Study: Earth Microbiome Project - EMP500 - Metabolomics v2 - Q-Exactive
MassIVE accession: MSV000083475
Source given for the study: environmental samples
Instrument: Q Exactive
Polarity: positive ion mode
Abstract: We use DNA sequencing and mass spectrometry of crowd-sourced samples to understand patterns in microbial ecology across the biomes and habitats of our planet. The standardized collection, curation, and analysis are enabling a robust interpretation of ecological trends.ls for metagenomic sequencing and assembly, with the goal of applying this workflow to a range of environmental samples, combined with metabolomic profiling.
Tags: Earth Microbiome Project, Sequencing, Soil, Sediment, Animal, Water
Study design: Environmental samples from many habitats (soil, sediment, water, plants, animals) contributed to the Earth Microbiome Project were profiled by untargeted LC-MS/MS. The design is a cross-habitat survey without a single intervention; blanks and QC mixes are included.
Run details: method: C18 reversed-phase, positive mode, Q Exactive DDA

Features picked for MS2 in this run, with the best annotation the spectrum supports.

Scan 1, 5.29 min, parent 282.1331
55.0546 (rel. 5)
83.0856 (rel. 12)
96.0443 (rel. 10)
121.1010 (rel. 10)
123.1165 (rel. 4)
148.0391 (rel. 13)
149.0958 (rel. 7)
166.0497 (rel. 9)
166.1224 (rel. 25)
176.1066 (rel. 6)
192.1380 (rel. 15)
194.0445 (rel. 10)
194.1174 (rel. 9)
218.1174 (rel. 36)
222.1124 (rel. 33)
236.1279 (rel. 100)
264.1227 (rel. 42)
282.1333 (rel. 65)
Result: Ion formula C14H20NO5+; adduct and structure open. Confidence 1.00.
Assigned peaks: 55.0546 C4H7+; 83.0856 C6H11+; 96.0443 C5H6NO+; 148.0391 C8H6NO2+; 149.0958 C10H13O+; 166.0497 C8H8NO3+; 166.1224 C10H16NO+; 176.1066 C11H14NO+; 192.1380 C12H18NO+ (loss of C2H2O4); 194.0445 C9H8NO4+ (loss of C5H12O); 194.1174 C11H16NO2+ (loss of C3H4O3); 218.1174 C13H16NO2+ (loss of CH2O2 + H2O); 222.1124 C12H16NO3+ (loss of C2H4O2); 236.1279 C13H18NO3+ (loss of CH2O2); 264.1227 C14H18NO4+ (loss of H2O); 282.1333 C14H20NO5+ (precursor)

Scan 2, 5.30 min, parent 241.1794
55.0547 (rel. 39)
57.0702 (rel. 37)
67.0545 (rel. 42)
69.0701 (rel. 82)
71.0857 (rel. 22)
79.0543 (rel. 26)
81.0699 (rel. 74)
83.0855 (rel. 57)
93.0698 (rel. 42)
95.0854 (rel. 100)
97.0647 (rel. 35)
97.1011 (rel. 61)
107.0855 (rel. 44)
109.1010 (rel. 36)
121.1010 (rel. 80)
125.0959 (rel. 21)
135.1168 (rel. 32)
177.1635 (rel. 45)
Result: Ion formula C14H25O3+; adduct and structure open. Confidence 1.00.
Assigned peaks: 55.0547 C4H7+; 57.0702 C4H9+; 67.0545 C5H7+; 69.0701 C5H9+; 71.0857 C5H11+; 79.0543 C6H7+; 81.0699 C6H9+; 83.0855 C6H11+; 93.0698 C7H9+; 95.0854 C7H11+; 97.0647 C6H9O+; 97.1011 C7H13+; 107.0855 C8H11+; 109.1010 C8H13+; 125.0959 C8H13O+; 177.1635 C13H21+ (loss of CH2O2 + H2O)

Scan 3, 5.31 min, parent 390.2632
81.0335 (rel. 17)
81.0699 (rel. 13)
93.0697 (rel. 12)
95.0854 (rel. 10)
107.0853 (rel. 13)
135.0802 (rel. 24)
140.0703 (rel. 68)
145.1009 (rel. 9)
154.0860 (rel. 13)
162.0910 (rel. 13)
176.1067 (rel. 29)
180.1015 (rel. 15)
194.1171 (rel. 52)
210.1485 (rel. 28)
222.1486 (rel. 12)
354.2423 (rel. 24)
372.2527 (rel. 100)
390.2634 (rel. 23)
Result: Likely formula C23H35NO4 ([M+H]+, ion C23H36NO4+). Confidence 0.83.
Assigned peaks: 81.0335 C5H5O+; 81.0699 C6H9+; 93.0697 C7H9+; 95.0854 C7H11+; 107.0853 C8H11+; 135.0802 C9H11O+; 140.0703 C7H10NO2+; 145.1009 C11H13+; 154.0860 C8H12NO2+; 162.0910 C10H12NO+; 176.1067 C11H14NO+; 180.1015 C10H14NO2+; 194.1171 C11H16NO2+; 210.1485 C12H20NO2+; 222.1486 C13H20NO2+; 354.2423 C23H32NO2+ (loss of 2 H2O); 372.2527 C23H34NO3+ (loss of H2O); 390.2634 C23H36NO4+ (precursor)

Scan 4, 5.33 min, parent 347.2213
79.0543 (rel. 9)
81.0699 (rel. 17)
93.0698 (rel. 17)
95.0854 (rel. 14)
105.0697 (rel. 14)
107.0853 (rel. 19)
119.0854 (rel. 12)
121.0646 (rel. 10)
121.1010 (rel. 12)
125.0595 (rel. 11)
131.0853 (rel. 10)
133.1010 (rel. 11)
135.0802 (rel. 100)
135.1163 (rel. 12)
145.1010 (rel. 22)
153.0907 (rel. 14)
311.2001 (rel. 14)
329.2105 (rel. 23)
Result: Ion formula C21H31O4+; adduct and structure open. Confidence 1.00.
Assigned peaks: 79.0543 C6H7+; 81.0699 C6H9+; 93.0698 C7H9+; 95.0854 C7H11+; 105.0697 C8H9+; 107.0853 C8H11+; 119.0854 C9H11+; 121.0646 C8H9O+; 125.0595 C7H9O2+; 131.0853 C10H11+; 135.0802 C9H11O+; 145.1010 C11H13+; 153.0907 C9H13O2+; 311.2001 C21H27O2+ (loss of 2 H2O); 329.2105 C21H29O3+ (loss of H2O)

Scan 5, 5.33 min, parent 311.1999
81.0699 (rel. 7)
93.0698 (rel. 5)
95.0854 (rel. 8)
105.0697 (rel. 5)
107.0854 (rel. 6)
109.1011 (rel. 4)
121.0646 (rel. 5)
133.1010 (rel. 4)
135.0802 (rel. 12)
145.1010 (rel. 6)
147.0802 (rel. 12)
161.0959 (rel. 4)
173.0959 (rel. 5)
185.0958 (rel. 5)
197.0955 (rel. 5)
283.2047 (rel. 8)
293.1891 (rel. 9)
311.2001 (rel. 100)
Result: Ion formula C21H27O2+; adduct and structure open. Confidence 1.00.
Assigned peaks: 81.0699 C6H9+; 93.0698 C7H9+; 95.0854 C7H11+; 105.0697 C8H9+; 107.0854 C8H11+; 109.1011 C8H13+; 121.0646 C8H9O+; 135.0802 C9H11O+; 145.1010 C11H13+; 147.0802 C10H11O+; 161.0959 C11H13O+; 173.0959 C12H13O+; 185.0958 C13H13O+; 197.0955 C14H13O+; 283.2047 C20H27O+ (loss of CO); 293.1891 C21H25O+ (loss of H2O); 311.2001 C21H27O2+ (precursor)

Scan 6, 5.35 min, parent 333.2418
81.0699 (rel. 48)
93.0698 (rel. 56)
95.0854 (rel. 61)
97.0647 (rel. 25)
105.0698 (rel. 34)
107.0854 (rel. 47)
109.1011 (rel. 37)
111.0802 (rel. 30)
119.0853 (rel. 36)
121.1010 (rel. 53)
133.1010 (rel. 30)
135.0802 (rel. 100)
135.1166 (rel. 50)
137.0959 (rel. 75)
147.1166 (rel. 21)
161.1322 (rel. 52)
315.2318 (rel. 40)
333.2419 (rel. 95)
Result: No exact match. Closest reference: FA 18:3;O ([M+H-H2O]+ 277.2162), shifted by +56.0262 (+C3H4O). 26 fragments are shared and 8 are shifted. Ion formula C21H33O3+. The formula is firmer than the structure.
Assigned peaks: 81.0699 C6H9+; 93.0698 C7H9+; 95.0854 C7H11+; 97.0647 C6H9O+; 105.0698 C8H9+; 107.0854 C8H11+; 109.1011 C8H13+; 111.0802 C7H11O+; 119.0853 C9H11+; 135.0802 C9H11O+; 137.0959 C9H13O+; 147.1166 C11H15+; 161.1322 C12H17+; 315.2318 C21H31O2+ (loss of H2O); 333.2419 C21H33O3+ (precursor)

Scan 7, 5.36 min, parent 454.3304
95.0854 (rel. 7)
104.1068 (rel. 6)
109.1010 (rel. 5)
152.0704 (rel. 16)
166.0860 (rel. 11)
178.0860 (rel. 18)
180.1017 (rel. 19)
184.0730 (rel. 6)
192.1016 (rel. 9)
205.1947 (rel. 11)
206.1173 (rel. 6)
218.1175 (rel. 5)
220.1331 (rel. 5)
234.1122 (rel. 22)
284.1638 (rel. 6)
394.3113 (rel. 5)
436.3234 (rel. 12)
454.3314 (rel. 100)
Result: Ion formula C29H44NO3+; adduct and structure open. Confidence 0.99.
Assigned peaks: 95.0854 C7H11+; 104.1068 C5H14NO+; 109.1010 C8H13+; 152.0704 C8H10NO2+; 166.0860 C9H12NO2+; 178.0860 C10H12NO2+; 180.1017 C10H14NO2+; 192.1016 C11H14NO2+; 205.1947 C15H25+; 206.1173 C12H16NO2+; 218.1175 C13H16NO2+; 220.1331 C13H18NO2+; 234.1122 C13H16NO3+; 284.1638 C18H22NO2+; 394.3113 C27H40NO+ (loss of C2H4O2); 454.3314 C29H44NO3+ (precursor)

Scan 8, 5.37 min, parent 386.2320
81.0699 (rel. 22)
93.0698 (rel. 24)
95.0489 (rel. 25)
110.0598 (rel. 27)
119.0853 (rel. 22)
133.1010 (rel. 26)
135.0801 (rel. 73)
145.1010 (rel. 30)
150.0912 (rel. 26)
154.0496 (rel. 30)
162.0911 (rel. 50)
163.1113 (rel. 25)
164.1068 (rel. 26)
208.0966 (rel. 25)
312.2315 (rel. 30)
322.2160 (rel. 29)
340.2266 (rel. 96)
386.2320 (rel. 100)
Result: Ion formula C23H32NO4+; adduct and structure open. Class: Prenol lipids. Confidence 1.00.
Assigned peaks: 81.0699 C6H9+; 93.0698 C7H9+; 95.0489 C6H7O+; 110.0598 C6H8NO+; 119.0853 C9H11+; 135.0801 C9H11O+; 145.1010 C11H13+; 150.0912 C9H12NO+; 154.0496 C7H8NO3+; 162.0911 C10H12NO+; 163.1113 C11H15O+; 164.1068 C10H14NO+; 208.0966 C11H14NO3+; 312.2315 C21H30NO+ (loss of C2H2O3); 322.2160 C22H28NO+ (loss of CH2O2 + H2O); 340.2266 C22H30NO2+ (loss of CH2O2); 386.2320 C23H32NO4+ (precursor)

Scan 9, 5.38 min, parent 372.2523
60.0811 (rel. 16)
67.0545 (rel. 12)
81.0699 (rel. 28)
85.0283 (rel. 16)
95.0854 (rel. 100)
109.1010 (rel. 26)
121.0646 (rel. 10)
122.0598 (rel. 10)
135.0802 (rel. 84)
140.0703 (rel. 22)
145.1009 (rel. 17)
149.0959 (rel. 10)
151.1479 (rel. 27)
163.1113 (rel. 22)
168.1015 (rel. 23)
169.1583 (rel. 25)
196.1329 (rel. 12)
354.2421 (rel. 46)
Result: Ion formula C23H34NO3+; adduct and structure open. Confidence 0.99.
Assigned peaks: 60.0811 C3H10N+; 67.0545 C5H7+; 81.0699 C6H9+; 85.0283 C4H5O2+; 95.0854 C7H11+; 109.1010 C8H13+; 121.0646 C8H9O+; 122.0598 C7H8NO+; 135.0802 C9H11O+; 140.0703 C7H10NO2+; 145.1009 C11H13+; 149.0959 C10H13O+; 151.1479 C11H19+; 163.1113 C11H15O+; 168.1015 C9H14NO2+; 169.1583 C11H21O+; 196.1329 C11H18NO2+; 354.2421 C23H32NO2+ (loss of H2O)

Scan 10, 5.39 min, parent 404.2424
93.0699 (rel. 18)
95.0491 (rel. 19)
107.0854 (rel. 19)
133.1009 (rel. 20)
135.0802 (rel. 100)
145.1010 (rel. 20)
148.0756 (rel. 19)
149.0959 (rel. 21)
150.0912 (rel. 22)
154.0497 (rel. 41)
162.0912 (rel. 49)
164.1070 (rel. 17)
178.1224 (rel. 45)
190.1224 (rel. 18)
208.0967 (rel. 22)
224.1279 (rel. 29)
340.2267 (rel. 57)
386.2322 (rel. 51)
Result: Ion formula C23H34NO5+; adduct and structure open. Class: Prenol lipids. Confidence 1.00.
Assigned peaks: 93.0699 C7H9+; 95.0491 C6H7O+; 107.0854 C8H11+; 135.0802 C9H11O+; 145.1010 C11H13+; 148.0756 C9H10NO+; 149.0959 C10H13O+; 150.0912 C9H12NO+; 154.0497 C7H8NO3+; 162.0912 C10H12NO+; 164.1070 C10H14NO+; 178.1224 C11H16NO+; 190.1224 C12H16NO+; 208.0967 C11H14NO3+; 224.1279 C12H18NO3+; 340.2267 C22H30NO2+ (loss of CH2O2 + H2O); 386.2322 C23H32NO4+ (loss of H2O)

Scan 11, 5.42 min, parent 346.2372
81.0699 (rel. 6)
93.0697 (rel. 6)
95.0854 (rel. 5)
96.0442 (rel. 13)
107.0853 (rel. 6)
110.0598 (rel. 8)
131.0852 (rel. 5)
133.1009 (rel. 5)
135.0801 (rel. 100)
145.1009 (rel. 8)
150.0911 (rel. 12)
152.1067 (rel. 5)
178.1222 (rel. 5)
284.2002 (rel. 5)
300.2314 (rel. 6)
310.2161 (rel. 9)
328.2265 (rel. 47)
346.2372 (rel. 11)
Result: Likely formula C21H31NO3 ([M+H]+, ion C21H32NO3+). Confidence 0.77.
Assigned peaks: 81.0699 C6H9+; 93.0697 C7H9+; 95.0854 C7H11+; 96.0442 C5H6NO+; 107.0853 C8H11+; 110.0598 C6H8NO+; 131.0852 C10H11+; 135.0801 C9H11O+; 145.1009 C11H13+; 150.0911 C9H12NO+; 152.1067 C9H14NO+; 178.1222 C11H16NO+; 284.2002 C19H26NO+ (loss of C2H6O2); 300.2314 C20H30NO+ (loss of CH2O2); 310.2161 C21H28NO+ (loss of 2 H2O); 328.2265 C21H30NO2+ (loss of H2O); 346.2372 C21H32NO3+ (precursor)

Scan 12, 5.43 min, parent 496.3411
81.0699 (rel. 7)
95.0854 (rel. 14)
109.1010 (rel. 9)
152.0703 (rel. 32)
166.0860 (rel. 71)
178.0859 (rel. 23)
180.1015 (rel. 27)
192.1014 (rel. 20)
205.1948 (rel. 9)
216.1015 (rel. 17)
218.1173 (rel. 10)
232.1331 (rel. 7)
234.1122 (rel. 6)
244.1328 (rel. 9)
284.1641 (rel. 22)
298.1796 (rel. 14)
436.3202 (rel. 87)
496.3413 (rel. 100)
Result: Ion formula C31H46NO4+; adduct and structure open. Confidence 0.99.
Assigned peaks: 81.0699 C6H9+; 95.0854 C7H11+; 109.1010 C8H13+; 152.0703 C8H10NO2+; 166.0860 C9H12NO2+; 178.0859 C10H12NO2+; 180.1015 C10H14NO2+; 192.1014 C11H14NO2+; 205.1948 C15H25+; 216.1015 C13H14NO2+; 218.1173 C13H16NO2+; 232.1331 C14H18NO2+; 234.1122 C13H16NO3+; 244.1328 C15H18NO2+; 284.1641 C18H22NO2+; 298.1796 C19H24NO2+; 436.3202 C29H42NO2+ (loss of C2H4O2); 496.3413 C31H46NO4+ (precursor)

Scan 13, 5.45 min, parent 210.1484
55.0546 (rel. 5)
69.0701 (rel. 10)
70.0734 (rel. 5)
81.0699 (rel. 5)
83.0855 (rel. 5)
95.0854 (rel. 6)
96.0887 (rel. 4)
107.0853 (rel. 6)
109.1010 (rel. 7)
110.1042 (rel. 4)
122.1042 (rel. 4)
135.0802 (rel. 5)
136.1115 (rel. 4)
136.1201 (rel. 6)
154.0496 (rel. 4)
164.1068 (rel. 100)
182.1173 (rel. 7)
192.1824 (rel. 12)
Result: Ion formula C12H20NO2+; adduct and structure open. Confidence 0.97.
Assigned peaks: 55.0546 C4H7+; 69.0701 C5H9+; 81.0699 C6H9+; 83.0855 C6H11+; 95.0854 C7H11+; 107.0853 C8H11+; 109.1010 C8H13+; 135.0802 C9H11O+ (loss of C3H9NO); 136.1115 C9H14N+ (loss of C3H6O2); 164.1068 C10H14NO+ (loss of C2H6O); 182.1173 C10H16NO2+ (loss of C2H4)

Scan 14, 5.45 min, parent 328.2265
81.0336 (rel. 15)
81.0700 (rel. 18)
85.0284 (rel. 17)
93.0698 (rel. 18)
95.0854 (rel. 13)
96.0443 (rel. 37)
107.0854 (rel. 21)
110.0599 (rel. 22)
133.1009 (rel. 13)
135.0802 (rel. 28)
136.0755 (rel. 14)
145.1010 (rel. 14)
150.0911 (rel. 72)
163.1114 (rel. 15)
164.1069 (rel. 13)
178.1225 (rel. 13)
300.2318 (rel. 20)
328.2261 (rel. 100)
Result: Ion formula C21H30NO2+; adduct and structure open. Confidence 0.99. Co-elutes with 11, which gives this ion as a fragment: possibly formed in the source.
Assigned peaks: 81.0336 C5H5O+; 81.0700 C6H9+; 85.0284 C4H5O2+; 93.0698 C7H9+; 95.0854 C7H11+; 96.0443 C5H6NO+; 107.0854 C8H11+; 110.0599 C6H8NO+; 135.0802 C9H11O+; 136.0755 C8H10NO+; 145.1010 C11H13+; 150.0911 C9H12NO+; 163.1114 C11H15O+; 164.1069 C10H14NO+; 178.1225 C11H16NO+; 300.2318 C20H30NO+ (loss of CO); 328.2261 C21H30NO2+ (precursor)

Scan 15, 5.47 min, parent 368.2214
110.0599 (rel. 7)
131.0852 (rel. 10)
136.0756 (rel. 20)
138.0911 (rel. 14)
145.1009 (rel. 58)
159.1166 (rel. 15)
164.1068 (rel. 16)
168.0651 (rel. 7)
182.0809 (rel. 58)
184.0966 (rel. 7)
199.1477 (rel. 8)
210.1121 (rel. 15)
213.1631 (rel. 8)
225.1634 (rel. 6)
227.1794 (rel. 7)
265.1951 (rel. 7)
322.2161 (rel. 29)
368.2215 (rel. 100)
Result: Ion formula C23H30NO3+; adduct and structure open. Confidence 0.99.
Assigned peaks: 110.0599 C6H8NO+; 131.0852 C10H11+; 136.0756 C8H10NO+; 138.0911 C8H12NO+; 145.1009 C11H13+; 159.1166 C12H15+; 164.1068 C10H14NO+; 168.0651 C8H10NO3+; 182.0809 C9H12NO3+; 184.0966 C9H14NO3+; 199.1477 C15H19+; 210.1121 C11H16NO3+; 213.1631 C16H21+; 225.1634 C17H21+; 227.1794 C17H23+; 265.1951 C20H25+; 322.2161 C22H28NO+ (loss of CH2O2); 368.2215 C23H30NO3+ (precursor)

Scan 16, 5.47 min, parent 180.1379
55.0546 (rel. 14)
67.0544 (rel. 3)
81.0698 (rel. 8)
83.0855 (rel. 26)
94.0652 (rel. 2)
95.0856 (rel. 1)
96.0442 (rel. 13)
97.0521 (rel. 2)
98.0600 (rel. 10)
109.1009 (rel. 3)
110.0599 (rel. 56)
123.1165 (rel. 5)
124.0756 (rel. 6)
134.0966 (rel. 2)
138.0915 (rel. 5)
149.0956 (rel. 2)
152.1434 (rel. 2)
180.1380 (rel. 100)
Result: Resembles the [M+H]+ spectrum of *NCCCCC with * = one 10:3 acyl chain (m/z 236.2009); the precursor differs by -C4H8. 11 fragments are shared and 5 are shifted. Formula C11H17NO, [M+H]+. Likely change: C4H8 fewer (shorter chain).
Assigned peaks: 55.0546 C4H7+; 67.0544 C5H7+; 81.0698 C6H9+ (loss of C5H9NO); 83.0855 C6H11+ (loss of C5H7NO); 95.0856 C7H11+ (loss of C4H7NO); 96.0442 C5H6NO+ (loss of C6H12); 98.0600 C5H8NO+ (loss of C6H10); 109.1009 C8H13+ (loss of C3H5NO); 110.0599 C6H8NO+ (loss of C5H10); 124.0756 C7H10NO+ (loss of C4H8); 138.0915 C8H12NO+ (loss of C3H6); 149.0956 C10H13O+ (loss of CH5N); 152.1434 C10H18N+ (loss of CO); 180.1380 C11H18NO+ (precursor)

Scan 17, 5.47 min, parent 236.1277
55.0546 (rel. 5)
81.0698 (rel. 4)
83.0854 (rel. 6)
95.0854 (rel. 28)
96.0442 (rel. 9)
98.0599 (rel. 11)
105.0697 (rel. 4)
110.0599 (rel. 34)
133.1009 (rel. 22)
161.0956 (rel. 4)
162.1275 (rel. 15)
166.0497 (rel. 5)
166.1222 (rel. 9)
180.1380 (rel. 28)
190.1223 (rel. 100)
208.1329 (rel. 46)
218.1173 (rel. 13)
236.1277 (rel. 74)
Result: Ion formula C13H18NO3+; adduct and structure open. Confidence 0.98.
Assigned peaks: 55.0546 C4H7+; 83.0854 C6H11+; 95.0854 C7H11+; 96.0442 C5H6NO+; 98.0599 C5H8NO+; 110.0599 C6H8NO+; 161.0956 C11H13O+ (loss of C2H5NO2); 162.1275 C11H16N+ (loss of C2H2O3); 166.0497 C8H8NO3+ (loss of C5H10); 166.1222 C10H16NO+ (loss of C3H2O2); 180.1380 C11H18NO+ (loss of C2O2); 190.1223 C12H16NO+ (loss of CH2O2); 208.1329 C12H18NO2+ (loss of CO); 218.1173 C13H16NO2+ (loss of H2O); 236.1277 C13H18NO3+ (precursor)

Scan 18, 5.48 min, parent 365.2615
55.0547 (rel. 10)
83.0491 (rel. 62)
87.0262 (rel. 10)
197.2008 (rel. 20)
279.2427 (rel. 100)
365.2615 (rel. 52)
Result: Formula only (level 4): C21H36N2OS, [M+H]+.
Assigned peaks: 55.0547 C4H7+; 83.0491 C5H7O+; 87.0262 C4H7S+; 197.2008 C12H25N2+; 279.2427 C17H31N2O+ (loss of C4H6S); 365.2615 C21H37N2OS+ (precursor)

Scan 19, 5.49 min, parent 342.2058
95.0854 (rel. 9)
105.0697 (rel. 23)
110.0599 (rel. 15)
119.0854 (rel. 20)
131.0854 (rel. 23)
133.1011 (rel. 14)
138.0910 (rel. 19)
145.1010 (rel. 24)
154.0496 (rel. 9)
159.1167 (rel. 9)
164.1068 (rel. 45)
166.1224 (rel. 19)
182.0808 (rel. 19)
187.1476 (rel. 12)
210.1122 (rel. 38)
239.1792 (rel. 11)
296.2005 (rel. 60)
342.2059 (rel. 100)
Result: Ion formula C21H28NO3+; adduct and structure open. Confidence 1.00.
Assigned peaks: 95.0854 C7H11+; 105.0697 C8H9+; 110.0599 C6H8NO+; 119.0854 C9H11+; 131.0854 C10H11+; 138.0910 C8H12NO+; 145.1010 C11H13+; 154.0496 C7H8NO3+; 159.1167 C12H15+; 164.1068 C10H14NO+; 166.1224 C10H16NO+; 182.0808 C9H12NO3+; 187.1476 C14H19+; 210.1122 C11H16NO3+; 239.1792 C18H23+; 296.2005 C20H26NO+ (loss of CH2O2); 342.2059 C21H28NO3+ (precursor)

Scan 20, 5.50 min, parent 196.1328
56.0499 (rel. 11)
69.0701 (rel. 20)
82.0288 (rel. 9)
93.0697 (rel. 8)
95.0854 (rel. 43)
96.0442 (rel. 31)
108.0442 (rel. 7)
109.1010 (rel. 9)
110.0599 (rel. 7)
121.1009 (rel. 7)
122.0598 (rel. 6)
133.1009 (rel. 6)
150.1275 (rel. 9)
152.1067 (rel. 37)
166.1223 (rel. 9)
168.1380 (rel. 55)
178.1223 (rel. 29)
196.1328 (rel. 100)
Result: Ion formula C11H18NO2+; adduct and structure open. Confidence 0.98.
Assigned peaks: 56.0499 C3H6N+; 69.0701 C5H9+; 82.0288 C4H4NO+; 93.0697 C7H9+; 95.0854 C7H11+; 96.0442 C5H6NO+; 108.0442 C6H6NO+ (loss of C5H12O); 109.1010 C8H13+ (loss of C3H5NO2); 110.0599 C6H8NO+ (loss of C5H10O); 122.0598 C7H8NO+ (loss of C4H10O); 150.1275 C10H16N+ (loss of CH2O2); 152.1067 C9H14NO+ (loss of C2H4O); 166.1223 C10H16NO+ (loss of CH2O); 168.1380 C10H18NO+ (loss of CO); 178.1223 C11H16NO+ (loss of H2O); 196.1328 C11H18NO2+ (precursor)

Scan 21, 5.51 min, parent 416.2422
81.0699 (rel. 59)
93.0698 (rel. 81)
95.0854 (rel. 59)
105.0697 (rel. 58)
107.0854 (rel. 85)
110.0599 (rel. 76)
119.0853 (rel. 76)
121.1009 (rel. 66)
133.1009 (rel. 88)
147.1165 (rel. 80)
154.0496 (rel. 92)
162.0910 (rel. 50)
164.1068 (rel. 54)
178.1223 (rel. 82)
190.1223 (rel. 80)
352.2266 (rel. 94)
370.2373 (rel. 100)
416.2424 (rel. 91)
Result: Likely formula C24H33NO5 ([M+H]+, ion C24H34NO5+). Confidence 0.84.
Assigned peaks: 81.0699 C6H9+; 93.0698 C7H9+; 95.0854 C7H11+; 105.0697 C8H9+; 107.0854 C8H11+; 110.0599 C6H8NO+; 119.0853 C9H11+; 147.1165 C11H15+; 154.0496 C7H8NO3+; 162.0910 C10H12NO+; 164.1068 C10H14NO+; 178.1223 C11H16NO+; 190.1223 C12H16NO+; 352.2266 C23H30NO2+ (loss of CH2O2 + H2O); 370.2373 C23H32NO3+ (loss of CH2O2); 416.2424 C24H34NO5+ (precursor)
Candidates for C24H33NO5 [M+H]+, with the chance of each: CC(=CCCC1=CCN(CC(=O)O)C1=O)CCC=C(C)CCCC1=CCC(=O)OC1 (in silico) (9%); CC(C=CC(=O)O)=CCCC(C)C=CC=C(C)CCCC1=CC(=O)N(CC(=O)O)C1 (in silico) (3%); not listed (88%)

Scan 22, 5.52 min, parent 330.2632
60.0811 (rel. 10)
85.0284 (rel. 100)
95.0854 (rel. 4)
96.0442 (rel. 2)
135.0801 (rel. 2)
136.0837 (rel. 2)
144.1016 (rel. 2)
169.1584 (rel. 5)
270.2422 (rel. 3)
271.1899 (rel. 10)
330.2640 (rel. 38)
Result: acylcarnitine; CAR 11:0; C18H35NO4; [M+H]+. Branching and the place of the chain on the backbone are not determined.
Assigned peaks: 60.0811 C3H10N+; 85.0284 C4H5O2+; 169.1584 C11H21O+; 271.1899 C15H27O4+ (loss of C3H9N); 330.2640 C18H36NO4+ (precursor)

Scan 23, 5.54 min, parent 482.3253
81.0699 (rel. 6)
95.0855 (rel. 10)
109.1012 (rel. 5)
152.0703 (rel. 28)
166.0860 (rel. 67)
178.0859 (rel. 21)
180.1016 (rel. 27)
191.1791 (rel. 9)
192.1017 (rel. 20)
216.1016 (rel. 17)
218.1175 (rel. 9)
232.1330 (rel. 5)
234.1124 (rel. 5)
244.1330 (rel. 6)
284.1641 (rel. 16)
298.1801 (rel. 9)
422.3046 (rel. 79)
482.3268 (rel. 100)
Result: Ion formula C30H44NO4+; adduct and structure open. Confidence 0.93.
Assigned peaks: 81.0699 C6H9+; 95.0855 C7H11+; 109.1012 C8H13+; 152.0703 C8H10NO2+; 166.0860 C9H12NO2+; 178.0859 C10H12NO2+; 180.1016 C10H14NO2+; 191.1791 C14H23+; 192.1017 C11H14NO2+; 216.1016 C13H14NO2+; 218.1175 C13H16NO2+; 232.1330 C14H18NO2+; 234.1124 C13H16NO3+; 244.1330 C15H18NO2+; 284.1641 C18H22NO2+; 298.1801 C19H24NO2+; 422.3046 C28H40NO2+ (loss of C2H4O2); 482.3268 C30H44NO4+ (precursor)

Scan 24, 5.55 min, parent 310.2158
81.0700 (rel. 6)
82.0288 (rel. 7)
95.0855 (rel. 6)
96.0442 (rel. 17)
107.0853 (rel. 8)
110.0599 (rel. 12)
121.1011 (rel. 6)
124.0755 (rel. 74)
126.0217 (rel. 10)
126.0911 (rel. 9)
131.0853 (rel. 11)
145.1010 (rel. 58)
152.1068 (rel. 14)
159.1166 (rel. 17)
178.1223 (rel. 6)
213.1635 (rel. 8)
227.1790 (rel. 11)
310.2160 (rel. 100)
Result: Ion formula C21H28NO+; adduct and structure open. Confidence 1.00.
Assigned peaks: 81.0700 C6H9+; 82.0288 C4H4NO+; 95.0855 C7H11+; 96.0442 C5H6NO+; 107.0853 C8H11+; 110.0599 C6H8NO+; 124.0755 C7H10NO+; 126.0911 C7H12NO+; 131.0853 C10H11+; 145.1010 C11H13+; 152.1068 C9H14NO+; 159.1166 C12H15+; 178.1223 C11H16NO+; 213.1635 C16H21+ (loss of C5H7NO); 227.1790 C17H23+ (loss of C4H5NO); 310.2160 C21H28NO+ (precursor)

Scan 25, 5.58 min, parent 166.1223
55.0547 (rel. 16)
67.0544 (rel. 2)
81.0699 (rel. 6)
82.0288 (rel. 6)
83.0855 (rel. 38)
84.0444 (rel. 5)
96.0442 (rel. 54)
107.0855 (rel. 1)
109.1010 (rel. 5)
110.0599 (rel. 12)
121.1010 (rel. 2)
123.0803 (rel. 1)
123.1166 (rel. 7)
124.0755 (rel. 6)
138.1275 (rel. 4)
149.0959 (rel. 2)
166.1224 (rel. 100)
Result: Ion formula C10H16NO+; adduct and structure open. Confidence 0.99.
Assigned peaks: 55.0547 C4H7+; 81.0699 C6H9+ (loss of C4H7NO); 82.0288 C4H4NO+ (loss of C6H12); 83.0855 C6H11+ (loss of C4H5NO); 84.0444 C4H6NO+ (loss of C6H10); 96.0442 C5H6NO+ (loss of C5H10); 109.1010 C8H13+ (loss of C2H3NO); 110.0599 C6H8NO+ (loss of C4H8); 124.0755 C7H10NO+ (loss of C3H6); 138.1275 C9H16N+ (loss of CO); 166.1224 C10H16NO+ (precursor)

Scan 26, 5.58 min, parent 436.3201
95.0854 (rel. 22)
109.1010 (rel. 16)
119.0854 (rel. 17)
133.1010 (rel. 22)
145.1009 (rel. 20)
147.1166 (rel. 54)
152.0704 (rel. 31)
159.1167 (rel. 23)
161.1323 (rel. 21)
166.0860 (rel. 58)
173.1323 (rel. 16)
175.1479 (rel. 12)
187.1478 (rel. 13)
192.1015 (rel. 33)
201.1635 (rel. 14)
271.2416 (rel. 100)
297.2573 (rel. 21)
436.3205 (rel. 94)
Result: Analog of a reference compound (CC(C=CC1=C(C)CCCC1(C)C)=CC=CC(C)=CCNC(Cc1ccccc1)C(=O)O); mass difference +2.0157, +H2. (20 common, 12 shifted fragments) That gives C29H41NO2 ([M+H]+). The formula is firmer than the structure.
Assigned peaks: 95.0854 C7H11+; 109.1010 C8H13+; 119.0854 C9H11+; 145.1009 C11H13+; 147.1166 C11H15+; 159.1167 C12H15+; 161.1323 C12H17+; 166.0860 C9H12NO2+; 173.1323 C13H17+; 175.1479 C13H19+; 187.1478 C14H19+; 201.1635 C15H21+; 271.2416 C20H31+; 436.3205 C29H42NO2+ (precursor)

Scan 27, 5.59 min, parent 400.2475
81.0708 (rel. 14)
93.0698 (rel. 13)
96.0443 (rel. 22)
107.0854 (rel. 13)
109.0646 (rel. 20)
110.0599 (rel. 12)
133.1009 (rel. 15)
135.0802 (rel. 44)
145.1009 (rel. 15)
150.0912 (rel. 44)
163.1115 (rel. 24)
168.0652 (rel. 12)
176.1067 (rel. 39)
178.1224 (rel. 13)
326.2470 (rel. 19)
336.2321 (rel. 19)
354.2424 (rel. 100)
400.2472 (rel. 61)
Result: Ion formula C24H34NO4+; adduct and structure open. Class: Prenol lipids. Confidence 1.00.
Assigned peaks: 93.0698 C7H9+; 96.0443 C5H6NO+; 107.0854 C8H11+; 109.0646 C7H9O+; 110.0599 C6H8NO+; 135.0802 C9H11O+; 145.1009 C11H13+; 150.0912 C9H12NO+; 163.1115 C11H15O+; 168.0652 C8H10NO3+; 176.1067 C11H14NO+; 178.1224 C11H16NO+; 326.2470 C22H32NO+ (loss of C2H2O3); 336.2321 C23H30NO+ (loss of CH2O2 + H2O); 354.2424 C23H32NO2+ (loss of CH2O2); 400.2472 C24H34NO4+ (precursor)

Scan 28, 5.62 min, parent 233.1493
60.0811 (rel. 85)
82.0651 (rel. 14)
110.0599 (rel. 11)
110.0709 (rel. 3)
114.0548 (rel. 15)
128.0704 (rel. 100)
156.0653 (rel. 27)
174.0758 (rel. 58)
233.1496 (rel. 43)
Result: Ion formula C10H21N2O4+; adduct and structure open. Class: Carboxylic acids and derivatives. Confidence 1.00.
Assigned peaks: 60.0811 C3H10N+; 82.0651 C5H8N+; 110.0599 C6H8NO+; 114.0548 C5H8NO2+; 128.0704 C6H10NO2+; 156.0653 C7H10NO3+ (loss of C3H11NO); 174.0758 C7H12NO4+ (loss of C3H9N); 233.1496 C10H21N2O4+ (precursor)

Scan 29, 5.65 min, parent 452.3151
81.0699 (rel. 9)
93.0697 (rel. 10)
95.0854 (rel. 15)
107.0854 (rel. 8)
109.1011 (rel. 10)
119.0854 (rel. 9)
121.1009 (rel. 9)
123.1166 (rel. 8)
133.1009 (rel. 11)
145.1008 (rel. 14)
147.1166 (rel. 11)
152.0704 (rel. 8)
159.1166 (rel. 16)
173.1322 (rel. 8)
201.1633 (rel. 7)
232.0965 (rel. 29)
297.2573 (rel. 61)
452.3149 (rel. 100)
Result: Ion formula C29H42NO3+; adduct and structure open. Confidence 0.93.
Assigned peaks: 81.0699 C6H9+; 93.0697 C7H9+; 95.0854 C7H11+; 107.0854 C8H11+; 109.1011 C8H13+; 119.0854 C9H11+; 145.1008 C11H13+; 147.1166 C11H15+; 152.0704 C8H10NO2+; 159.1166 C12H15+; 173.1322 C13H17+; 201.1633 C15H21+; 232.0965 C13H14NO3+; 297.2573 C22H33+; 452.3149 C29H42NO3+ (precursor)
